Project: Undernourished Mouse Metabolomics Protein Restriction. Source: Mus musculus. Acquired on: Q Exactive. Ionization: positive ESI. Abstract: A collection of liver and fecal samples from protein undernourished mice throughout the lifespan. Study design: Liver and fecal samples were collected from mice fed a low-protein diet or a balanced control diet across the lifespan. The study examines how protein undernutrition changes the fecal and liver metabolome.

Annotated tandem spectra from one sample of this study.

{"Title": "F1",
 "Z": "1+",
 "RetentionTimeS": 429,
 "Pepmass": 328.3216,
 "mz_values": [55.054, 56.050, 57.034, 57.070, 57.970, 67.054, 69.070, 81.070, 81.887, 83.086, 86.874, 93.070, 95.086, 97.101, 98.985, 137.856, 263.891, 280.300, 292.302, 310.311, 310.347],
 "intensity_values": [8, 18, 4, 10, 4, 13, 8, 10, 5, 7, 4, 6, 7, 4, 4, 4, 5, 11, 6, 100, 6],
 "annotation": ["C4H7+", "C3H6N+", "", "C4H9+", "", "C5H7+", "C5H9+", "C6H9+", "", "C6H11+", "", "C7H9+", "C7H11+", "", "", "", "", "C19H38N+", "", "C20H40NO+", ""]}
ID: C20H42NO2+; most likely C20H41NO2 as [M+H]+. No structure assigned. Estimated probability 0.95.

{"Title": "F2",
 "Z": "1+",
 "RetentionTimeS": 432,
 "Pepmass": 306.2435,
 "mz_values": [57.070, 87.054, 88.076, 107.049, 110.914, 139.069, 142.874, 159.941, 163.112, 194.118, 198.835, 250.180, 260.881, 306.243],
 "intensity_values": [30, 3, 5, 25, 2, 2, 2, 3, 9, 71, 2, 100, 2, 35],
 "annotation": ["C4H9+", "", "C4H10NO+", "C7H7O+", "", "", "", "", "C11H15O+", "C11H16NO2+", "", "C15H24NO2+", "", "precursor"]}
ID: The ion is C19H32NO2+. Estimated probability 1.00.

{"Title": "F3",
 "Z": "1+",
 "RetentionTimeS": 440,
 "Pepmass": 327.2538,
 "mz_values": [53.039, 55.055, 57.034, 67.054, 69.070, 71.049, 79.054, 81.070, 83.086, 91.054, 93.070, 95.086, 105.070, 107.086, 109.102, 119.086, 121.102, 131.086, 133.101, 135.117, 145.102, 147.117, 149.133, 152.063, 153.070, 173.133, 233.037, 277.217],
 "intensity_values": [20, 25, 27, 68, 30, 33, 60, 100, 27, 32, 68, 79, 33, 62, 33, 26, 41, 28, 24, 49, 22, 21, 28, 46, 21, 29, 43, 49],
 "annotation": ["C4H5+", "C4H7+", "C3H5O+", "C5H7+", "C5H9+", "C4H7O+", "C6H7+", "C6H9+", "C6H11+", "C7H7+", "C7H9+", "C7H11+", "C8H9+", "C8H11+", "C8H13+", "C9H11+", "C9H13+", "C10H11+", "C10H13+", "C10H15+", "C11H13+", "C11H15+", "C11H17+", "", "", "C13H17+", "", "C18H29O2+"]}
ID: C19H35O4+; most likely C19H34O4 as [M+H]+. No structure assigned. Likely class: Fatty Acyls. Estimated probability 0.79.

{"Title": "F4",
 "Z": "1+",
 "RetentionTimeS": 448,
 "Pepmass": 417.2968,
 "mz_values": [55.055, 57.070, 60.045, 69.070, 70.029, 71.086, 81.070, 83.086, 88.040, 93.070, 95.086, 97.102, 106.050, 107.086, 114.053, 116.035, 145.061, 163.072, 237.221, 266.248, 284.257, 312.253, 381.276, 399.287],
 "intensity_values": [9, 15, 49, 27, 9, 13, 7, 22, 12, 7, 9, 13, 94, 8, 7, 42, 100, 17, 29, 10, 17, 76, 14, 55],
 "annotation": ["C4H7+", "C4H9+", "C2H6NO+", "C5H9+", "C3H4NO+", "C5H11+", "C6H9+", "C6H11+", "C3H6NO2+", "C7H9+", "C7H11+", "C7H13+", "C3H8NO3+", "C8H11+", "", "C4H6NO3+", "C5H9N2O3+", "C5H11N2O4+", "C16H29O+", "C17H32NO+", "", "C18H34NO3+", "C21H37N2O4+", "C21H39N2O5+"]}
ID: C21H41N2O6+; most likely C21H40N2O6 as [M+H]+. No structure assigned. Estimated probability 0.98.
Possible structures for C21H40N2O6 [M+H]+ (probability): CCCCCCCCCCCCCC(O)CC(=O)NCC(=O)NC(CO)C(=O)O (in silico), p=0.15; CC(C)CCCCCCCCCCC(O)CC(=O)NCC(=O)NC(CO)C(=O)O (in silico), p=0.06; other, p=0.79

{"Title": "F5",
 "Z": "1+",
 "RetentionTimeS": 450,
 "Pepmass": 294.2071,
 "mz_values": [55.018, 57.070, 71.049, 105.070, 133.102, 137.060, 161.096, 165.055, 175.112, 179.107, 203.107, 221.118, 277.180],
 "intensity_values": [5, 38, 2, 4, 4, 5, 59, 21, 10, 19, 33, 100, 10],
 "annotation": ["C3H3O+", "C4H9+", "", "C8H9+", "C10H13+", "C8H9O2+", "C11H13O+", "C9H9O3+", "C12H15O+", "C11H15O2+", "", "C13H17O3+", "C17H25O3+"]}
ID: The ion is C17H28NO3+. Likely class: Benzene and substituted derivatives. Estimated probability 1.00.

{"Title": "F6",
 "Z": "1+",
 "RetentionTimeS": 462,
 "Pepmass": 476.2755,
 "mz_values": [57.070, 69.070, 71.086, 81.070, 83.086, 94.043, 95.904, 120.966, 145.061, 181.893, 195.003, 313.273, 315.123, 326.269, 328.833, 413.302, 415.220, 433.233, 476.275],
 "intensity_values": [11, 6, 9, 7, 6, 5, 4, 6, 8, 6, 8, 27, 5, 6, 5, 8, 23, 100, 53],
 "annotation": ["C4H9+", "C5H9+", "C5H11+", "C6H9+", "C6H11+", "", "", "", "", "", "C3H9NaO6P+", "C19H37O3+", "", "", "", "", "", "C19H39NaO7P+", "precursor"]}
ID: [M+Na]+ of C21H44NO7P. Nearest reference: LPE 16:0; the fit is partial. Branching and the place of the chain on the backbone are not determined.

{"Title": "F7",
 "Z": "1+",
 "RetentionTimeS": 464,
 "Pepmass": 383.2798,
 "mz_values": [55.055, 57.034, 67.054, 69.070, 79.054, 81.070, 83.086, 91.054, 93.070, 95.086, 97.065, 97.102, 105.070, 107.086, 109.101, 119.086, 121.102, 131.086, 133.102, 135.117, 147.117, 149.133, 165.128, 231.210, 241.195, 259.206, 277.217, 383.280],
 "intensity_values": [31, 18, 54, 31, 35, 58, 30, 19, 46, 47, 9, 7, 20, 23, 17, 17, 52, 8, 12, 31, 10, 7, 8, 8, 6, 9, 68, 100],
 "annotation": ["C4H7+", "C3H5O+", "C5H7+", "C5H9+", "C6H7+", "C6H9+", "C6H11+", "C7H7+", "C7H9+", "C7H11+", "C6H9O+", "C7H13+", "C8H9+", "C8H11+", "C8H13+", "C9H11+", "C9H13+", "C10H11+", "C10H13+", "C10H15+", "C11H15+", "C11H17+", "C11H17O+", "C17H27+", "", "", "C18H29O2+", "precursor"]}
ID: The ion is C22H39O5+. Estimated probability 0.97.

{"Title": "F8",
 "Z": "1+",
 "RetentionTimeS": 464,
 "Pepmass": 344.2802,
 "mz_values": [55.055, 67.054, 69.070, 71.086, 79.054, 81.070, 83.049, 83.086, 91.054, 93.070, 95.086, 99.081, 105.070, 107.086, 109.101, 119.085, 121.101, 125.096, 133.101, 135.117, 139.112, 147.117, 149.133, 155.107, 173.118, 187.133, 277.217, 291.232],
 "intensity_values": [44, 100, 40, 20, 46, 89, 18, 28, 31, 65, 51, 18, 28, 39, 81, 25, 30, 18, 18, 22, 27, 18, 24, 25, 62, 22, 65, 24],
 "annotation": ["C4H7+", "C5H7+", "C5H9+", "C5H11+", "C6H7+", "C6H9+", "C5H7O+", "C6H11+", "C7H7+", "C7H9+", "C7H11+", "C6H11O+", "C8H9+", "C8H11+", "C8H13+", "C9H11+", "C9H13+", "C8H13O+", "C10H13+", "C10H15+", "C9H15O+", "C11H15+", "C11H17+", "C9H15O2+", "C9H17O3+", "C10H19O3+", "C18H29O2+", "C19H31O2+"]}
ID: The ion is C19H38NO4+. Estimated probability 1.00.

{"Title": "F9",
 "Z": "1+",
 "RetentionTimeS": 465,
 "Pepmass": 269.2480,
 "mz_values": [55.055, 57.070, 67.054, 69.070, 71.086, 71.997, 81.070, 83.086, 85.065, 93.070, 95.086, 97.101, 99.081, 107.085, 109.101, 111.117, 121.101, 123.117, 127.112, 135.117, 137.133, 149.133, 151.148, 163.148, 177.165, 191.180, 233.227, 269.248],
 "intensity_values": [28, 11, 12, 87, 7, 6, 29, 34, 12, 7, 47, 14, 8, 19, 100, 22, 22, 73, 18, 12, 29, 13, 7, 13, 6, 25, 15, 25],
 "annotation": ["C4H7+", "C4H9+", "C5H7+", "C5H9+", "C5H11+", "", "C6H9+", "C6H11+", "C5H9O+", "C7H9+", "C7H11+", "C7H13+", "C6H11O+", "C8H11+", "C8H13+", "C8H15+", "C9H13+", "C9H15+", "C8H15O+", "C10H15+", "C10H17+", "", "C11H19+", "", "", "C14H23+", "C17H29+", "precursor"]}
ID: C17H33O2+; most likely C17H32O2 as [M+H]+. No structure assigned. Estimated probability 0.86.
Possible structures for C17H32O2 [M+H]+ (probability): CC(O)CC1C(C)(O)CCC2C(C)(C)CCCC21C, p=0.16; other, p=0.84

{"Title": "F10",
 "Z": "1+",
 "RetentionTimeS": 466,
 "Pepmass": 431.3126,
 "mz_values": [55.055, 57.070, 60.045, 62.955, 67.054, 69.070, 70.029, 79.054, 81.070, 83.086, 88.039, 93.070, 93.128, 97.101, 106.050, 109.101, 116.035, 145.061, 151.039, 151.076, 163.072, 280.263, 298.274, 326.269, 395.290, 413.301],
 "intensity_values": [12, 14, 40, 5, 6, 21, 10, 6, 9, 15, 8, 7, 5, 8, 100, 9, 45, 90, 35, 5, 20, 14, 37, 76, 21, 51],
 "annotation": ["C4H7+", "C4H9+", "C2H6NO+", "", "C5H7+", "C5H9+", "C3H4NO+", "C6H7+", "C6H9+", "C6H11+", "C3H6NO2+", "C7H9+", "", "C7H13+", "C3H8NO3+", "C8H13+", "C4H6NO3+", "C5H9N2O3+", "C8H7O3+", "C9H11O2+", "C5H11N2O4+", "C18H34NO+", "C18H36NO2+", "C19H36NO3+", "C22H39N2O4+", "C22H41N2O5+"]}
ID: C22H43N2O6+; most likely C22H42N2O6 as [M+H]+. No structure assigned. Estimated probability 0.97.
Possible structures for C22H42N2O6 [M+H]+ (probability): N-3-hydroxy-13-methyl-hexadecanoyl glycyl-serine, CC(C)CCCCCCCCCCCC(O)CC(=O)NCC(=O)NC(CO)C(=O)O, p=0.30; CCCCCCCCCCCCCCC(O)CC(=O)NCC(=O)NC(CO)C(=O)O (in silico), p=0.03; CCCC(C)CCCCCCCCCC(O)CC(=O)NCC(=O)NC(CO)C(=O)O, p=0.03; other, p=0.64

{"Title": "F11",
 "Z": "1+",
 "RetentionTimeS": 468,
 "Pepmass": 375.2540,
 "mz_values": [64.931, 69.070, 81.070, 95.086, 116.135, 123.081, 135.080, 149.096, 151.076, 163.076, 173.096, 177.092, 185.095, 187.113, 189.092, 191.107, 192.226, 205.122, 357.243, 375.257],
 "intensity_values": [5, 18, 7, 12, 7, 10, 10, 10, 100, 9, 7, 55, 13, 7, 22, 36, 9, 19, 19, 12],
 "annotation": ["", "C5H9+", "C6H9+", "C7H11+", "", "C8H11O+", "C9H11O+", "C10H13O+", "C9H11O2+", "C10H11O2+", "C12H13O+", "C11H13O2+", "C13H13O+", "C13H15O+", "C12H13O2+", "C12H15O2+", "", "C13H17O2+", "C23H33O3+", "precursor"]}
ID: The ion is C23H35O4+. Estimated probability 1.00.

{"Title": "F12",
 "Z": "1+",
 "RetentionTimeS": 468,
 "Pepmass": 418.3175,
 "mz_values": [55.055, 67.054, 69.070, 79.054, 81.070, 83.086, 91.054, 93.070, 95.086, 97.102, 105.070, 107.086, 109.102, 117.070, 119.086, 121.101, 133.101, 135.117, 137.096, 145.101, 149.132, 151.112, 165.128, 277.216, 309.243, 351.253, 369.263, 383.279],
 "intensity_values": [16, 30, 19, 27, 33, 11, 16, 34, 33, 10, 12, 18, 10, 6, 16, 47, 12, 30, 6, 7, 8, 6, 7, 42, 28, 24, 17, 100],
 "annotation": ["C4H7+", "C5H7+", "C5H9+", "C6H7+", "C6H9+", "C6H11+", "C7H7+", "C7H9+", "C7H11+", "C7H13+", "C8H9+", "C8H11+", "C8H13+", "C9H9+", "C9H11+", "C9H13+", "C10H13+", "C10H15+", "C9H13O+", "C11H13+", "C11H17+", "C10H15O+", "C11H17O+", "", "C19H33O3+", "C21H35O4+", "C21H37O5+", "C22H39O5+"]}
ID: C22H44NO6+; most likely C22H40O6 as [M+NH4]+. No structure assigned. Estimated probability 0.97.
Possible structures for C22H40O6 [M+NH4]+ (probability): COC(=O)CCCCCCCC=CCCCCCCCC(=O)OCC(O)CO (in silico), p=0.10; other, p=0.90

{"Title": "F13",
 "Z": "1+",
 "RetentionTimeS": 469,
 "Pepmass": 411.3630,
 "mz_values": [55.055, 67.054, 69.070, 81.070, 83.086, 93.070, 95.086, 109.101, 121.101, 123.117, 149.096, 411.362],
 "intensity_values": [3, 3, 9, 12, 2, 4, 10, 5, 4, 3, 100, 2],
 "annotation": ["", "", "C5H9+", "C6H9+", "", "", "C7H11+", "C8H13+", "C9H13+", "", "C10H13O+", "precursor"]}
ID: The ion is C29H47O+. Likely class: Prenol lipids. Estimated probability 0.92.

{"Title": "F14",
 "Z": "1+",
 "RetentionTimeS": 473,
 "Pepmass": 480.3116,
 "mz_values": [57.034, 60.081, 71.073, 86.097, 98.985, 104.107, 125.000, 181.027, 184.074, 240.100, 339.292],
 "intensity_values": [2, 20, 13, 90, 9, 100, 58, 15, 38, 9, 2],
 "annotation": ["", "C3H10N+", "", "C5H12N+", "H4O4P+", "C5H14NO+", "C2H6O4P+", "C5H10O5P+", "C5H15NO4P+", "C8H19NO5P+", ""]}
ID: LPC 15:1, C23H46NO7P, [M+H]+; lysophosphatidylcholine by its class-specific fragments.

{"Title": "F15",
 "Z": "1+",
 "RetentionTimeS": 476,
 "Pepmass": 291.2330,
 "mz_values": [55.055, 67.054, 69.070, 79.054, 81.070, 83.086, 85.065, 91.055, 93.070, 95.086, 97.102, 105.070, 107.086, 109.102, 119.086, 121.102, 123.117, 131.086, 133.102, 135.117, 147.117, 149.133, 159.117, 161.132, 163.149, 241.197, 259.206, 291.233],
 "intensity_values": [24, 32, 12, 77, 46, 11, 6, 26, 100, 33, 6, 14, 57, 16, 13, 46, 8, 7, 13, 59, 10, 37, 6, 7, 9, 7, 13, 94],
 "annotation": ["C4H7+", "C5H7+", "C5H9+", "C6H7+", "C6H9+", "C6H11+", "C5H9O+", "C7H7+", "C7H9+", "C7H11+", "C7H13+", "C8H9+", "C8H11+", "C8H13+", "C9H11+", "C9H13+", "C9H15+", "C10H11+", "C10H13+", "C10H15+", "C11H15+", "C11H17+", "C12H15+", "C12H17+", "C12H19+", "", "C18H27O+", "precursor"]}
ID: The ion is C19H31O2+. Estimated probability 1.00.

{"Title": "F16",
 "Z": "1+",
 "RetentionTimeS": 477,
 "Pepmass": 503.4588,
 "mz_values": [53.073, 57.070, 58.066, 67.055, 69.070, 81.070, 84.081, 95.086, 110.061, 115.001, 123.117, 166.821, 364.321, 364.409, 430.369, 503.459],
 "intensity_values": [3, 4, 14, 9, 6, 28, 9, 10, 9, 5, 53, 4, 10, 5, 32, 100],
 "annotation": ["", "C4H9+", "C3H8N+", "C5H7+", "C5H9+", "C6H9+", "C5H10N+", "C7H11+", "C6H8NO+", "", "C9H15+", "", "C23H42NO2+", "", "C28H48NO2+", "precursor"]}
ID: The ion is C32H59N2O2+. Estimated probability 0.99.

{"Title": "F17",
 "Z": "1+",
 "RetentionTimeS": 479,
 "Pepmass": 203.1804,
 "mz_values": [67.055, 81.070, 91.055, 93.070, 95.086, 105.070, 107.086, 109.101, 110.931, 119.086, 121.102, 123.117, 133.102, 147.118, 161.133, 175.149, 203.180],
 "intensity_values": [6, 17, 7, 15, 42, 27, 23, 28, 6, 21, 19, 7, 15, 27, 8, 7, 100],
 "annotation": ["C5H7+", "C6H9+", "C7H7+", "C7H9+", "C7H11+", "C8H9+", "C8H11+", "C8H13+", "", "C9H11+", "C9H13+", "C9H15+", "C10H13+", "C11H15+", "C12H17+", "C13H19+", "precursor"]}
ID: The ion is C15H23+. Estimated probability 1.00.

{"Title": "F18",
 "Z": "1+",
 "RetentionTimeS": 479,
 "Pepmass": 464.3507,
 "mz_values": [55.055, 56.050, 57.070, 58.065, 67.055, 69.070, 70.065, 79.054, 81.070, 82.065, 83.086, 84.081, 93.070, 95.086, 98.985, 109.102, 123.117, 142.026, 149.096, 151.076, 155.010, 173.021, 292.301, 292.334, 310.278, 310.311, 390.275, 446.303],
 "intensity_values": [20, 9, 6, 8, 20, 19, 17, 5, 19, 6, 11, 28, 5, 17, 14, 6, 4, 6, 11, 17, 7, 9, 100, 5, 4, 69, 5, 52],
 "annotation": ["C4H7+", "C3H6N+", "C4H9+", "C3H8N+", "C5H7+", "C5H9+", "C4H8N+", "C6H7+", "C6H9+", "C5H8N+", "C6H11+", "C5H10N+", "C7H9+", "C7H11+", "H4O4P+", "C8H13+", "C9H15+", "C2H9NO4P+", "C10H13O+", "C9H11O2+", "C3H8O5P+", "", "C20H38N+", "", "", "C20H40NO+", "", ""]}
ID: The ion is C24H51NO5P+. Another ion of the same compound would help confirm this. Estimated probability 0.92.

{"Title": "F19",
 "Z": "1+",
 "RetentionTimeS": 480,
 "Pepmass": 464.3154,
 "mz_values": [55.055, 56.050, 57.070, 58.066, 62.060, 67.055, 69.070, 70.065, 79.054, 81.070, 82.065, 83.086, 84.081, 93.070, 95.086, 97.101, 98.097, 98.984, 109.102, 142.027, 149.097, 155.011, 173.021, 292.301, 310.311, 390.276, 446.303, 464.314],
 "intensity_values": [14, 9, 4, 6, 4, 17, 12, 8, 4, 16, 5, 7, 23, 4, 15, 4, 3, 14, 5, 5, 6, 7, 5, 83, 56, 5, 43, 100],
 "annotation": ["C4H7+", "C3H6N+", "C4H9+", "C3H8N+", "C2H8NO+", "C5H7+", "C5H9+", "C4H8N+", "C6H7+", "C6H9+", "C5H8N+", "C6H11+", "C5H10N+", "C7H9+", "C7H11+", "C7H13+", "", "H4O4P+", "C8H13+", "C2H9NO4P+", "C10H13O+", "C3H8O5P+", "C3H10O6P+", "C20H38N+", "C20H40NO+", "C20H41NO4P+", "C23H45NO5P+", "precursor"]}
ID: C23H47NO6P+; most likely C23H46NO6P as [M+H]+. No structure assigned. Likely class: Glycerophospholipids. Estimated probability 0.96.
Possible structures for C23H46NO6P [M+H]+ (probability): CCCCCC=CCC=CCCCCCCCCNCCOP(=O)(O)OCC(O)CO (in silico), p=0.13; other, p=0.87

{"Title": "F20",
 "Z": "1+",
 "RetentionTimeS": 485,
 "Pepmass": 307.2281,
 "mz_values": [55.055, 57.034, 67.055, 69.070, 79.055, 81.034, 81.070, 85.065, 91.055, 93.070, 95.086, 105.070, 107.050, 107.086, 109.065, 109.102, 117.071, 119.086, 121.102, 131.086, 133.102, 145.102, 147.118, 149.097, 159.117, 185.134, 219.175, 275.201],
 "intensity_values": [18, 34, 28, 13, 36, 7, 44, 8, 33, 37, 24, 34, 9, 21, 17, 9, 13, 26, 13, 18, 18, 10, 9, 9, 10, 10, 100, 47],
 "annotation": ["C4H7+", "C3H5O+", "C5H7+", "C5H9+", "C6H7+", "C5H5O+", "C6H9+", "C5H9O+", "C7H7+", "C7H9+", "C7H11+", "C8H9+", "C7H7O+", "C8H11+", "C7H9O+", "C8H13+", "C9H9+", "C9H11+", "C9H13+", "C10H11+", "C10H13+", "C11H13+", "C11H15+", "C10H13O+", "C12H15+", "", "C15H23O+", "C18H27O2+"]}
ID: The ion is C19H31O3+. Estimated probability 1.00.

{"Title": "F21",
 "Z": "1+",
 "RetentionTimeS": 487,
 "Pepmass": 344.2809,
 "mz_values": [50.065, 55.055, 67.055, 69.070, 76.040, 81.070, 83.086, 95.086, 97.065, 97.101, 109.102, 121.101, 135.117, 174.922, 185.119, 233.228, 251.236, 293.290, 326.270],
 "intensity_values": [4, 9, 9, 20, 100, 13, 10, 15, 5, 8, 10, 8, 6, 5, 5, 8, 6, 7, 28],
 "annotation": ["", "C4H7+", "C5H7+", "C5H9+", "C2H6NO2+", "C6H9+", "C6H11+", "C7H11+", "C6H9O+", "C7H13+", "C8H13+", "C9H13+", "C10H15+", "", "", "C17H29+", "", "", "C19H36NO3+"]}
ID: The ion is C19H38NO4+. Estimated probability 1.00.

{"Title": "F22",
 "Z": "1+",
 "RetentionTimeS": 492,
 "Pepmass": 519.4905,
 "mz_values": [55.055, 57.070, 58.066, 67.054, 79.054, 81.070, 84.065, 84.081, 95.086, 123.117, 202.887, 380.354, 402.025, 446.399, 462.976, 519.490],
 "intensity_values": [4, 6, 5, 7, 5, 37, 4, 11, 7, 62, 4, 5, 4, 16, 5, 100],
 "annotation": ["C4H7+", "C4H9+", "C3H8N+", "C5H7+", "C6H7+", "C6H9+", "", "C5H10N+", "C7H11+", "C9H15+", "", "C24H46NO2+", "", "C29H52NO2+", "", "precursor"]}
ID: C33H63N2O2+; most likely C33H62N2O2 as [M+H]+. No structure assigned. Estimated probability 0.91.
Possible structures for C33H62N2O2 [M+H]+ (probability): CCCCCCCCCCCCCCCCCCCCC1CC(=O)N(C2CC(C)(C)NC(C)(C)C2)C1=O (in silico), p=0.19; CCCCCCCCCCC1(CCCCCCCCCC)CC(=O)N(C2CC(C)(C)NC(C)(C)C2)C1=O, p=0.05; other, p=0.76
